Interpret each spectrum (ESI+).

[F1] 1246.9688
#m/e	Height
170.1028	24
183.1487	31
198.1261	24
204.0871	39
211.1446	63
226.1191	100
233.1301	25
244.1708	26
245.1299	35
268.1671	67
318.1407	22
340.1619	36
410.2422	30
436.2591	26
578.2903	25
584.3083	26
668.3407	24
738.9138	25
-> No annotation. Elutes at 4.8 min.

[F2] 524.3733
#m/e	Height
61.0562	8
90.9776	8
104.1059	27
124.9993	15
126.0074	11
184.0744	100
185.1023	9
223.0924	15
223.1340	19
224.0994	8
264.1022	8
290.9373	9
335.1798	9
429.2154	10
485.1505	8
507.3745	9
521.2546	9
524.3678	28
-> Lipid: LPC 18:0 (C26H54NO7P, [M+H]+). Elutes at 7.4 min.
Assigned peaks: m/z 524.3678 C26H55NO7P+ (precursor); m/z 223.1340 C13H19O3+; m/z 124.9993 C2H6O4P+; m/z 104.1059 C5H14NO+

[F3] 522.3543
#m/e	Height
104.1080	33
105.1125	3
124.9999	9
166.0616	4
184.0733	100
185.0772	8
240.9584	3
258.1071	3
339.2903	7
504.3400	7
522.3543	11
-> [M+H]+ of LPC 18:1, C26H52NO7P (rule-based lipid annotation). Elutes at 6.9 min.
Assigned peaks: m/z 522.3543 C26H53NO7P+ (precursor); m/z 339.2903 C21H39O3+; m/z 184.0733 C5H15NO4P+; m/z 124.9999 C2H6O4P+; m/z 104.1080 C5H14NO+

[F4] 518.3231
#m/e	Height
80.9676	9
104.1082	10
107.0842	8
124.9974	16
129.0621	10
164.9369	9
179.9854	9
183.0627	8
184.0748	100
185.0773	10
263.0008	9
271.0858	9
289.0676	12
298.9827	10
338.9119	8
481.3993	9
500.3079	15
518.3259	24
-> Level 3: LPC 18:3 | C26H48NO7P | [M+H]+. The chain is known only by its carbons and double bonds. Elutes at 6.2 min.
Assigned peaks: m/z 518.3259 C26H49NO7P+ (precursor); m/z 107.0842 C8H11+; m/z 104.1082 C5H14NO+

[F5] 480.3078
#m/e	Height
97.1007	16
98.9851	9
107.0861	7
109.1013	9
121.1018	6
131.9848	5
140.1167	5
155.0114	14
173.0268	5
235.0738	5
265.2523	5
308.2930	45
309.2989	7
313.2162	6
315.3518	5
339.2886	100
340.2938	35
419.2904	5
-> lysophosphatidylethanolamine; LPE 18:1; C23H46NO7P; [M+H]+. Elutes at 6.8 min.
Assigned peaks: m/z 419.2904 C22H44O5P+ loss of CH3NO2; m/z 339.2886 C21H39O3+; m/z 308.2930 C20H38NO+; m/z 265.2523 C18H33O+; m/z 155.0114 C3H8O5P+; m/z 131.9848 C3H3NO3P+; m/z 121.1018 C9H13+; m/z 109.1013 C8H13+; m/z 107.0861 C8H11+; m/z 98.9851 H4O4P+; m/z 97.1007 C7H13+

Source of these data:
Sample origin: Homo sapiens
Instrument: maXis
This injection: method: RPLC positive mode, maXis impact HD; material: breast milk
Title: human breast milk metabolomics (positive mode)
Tags: breast milk, prenatal, drugs
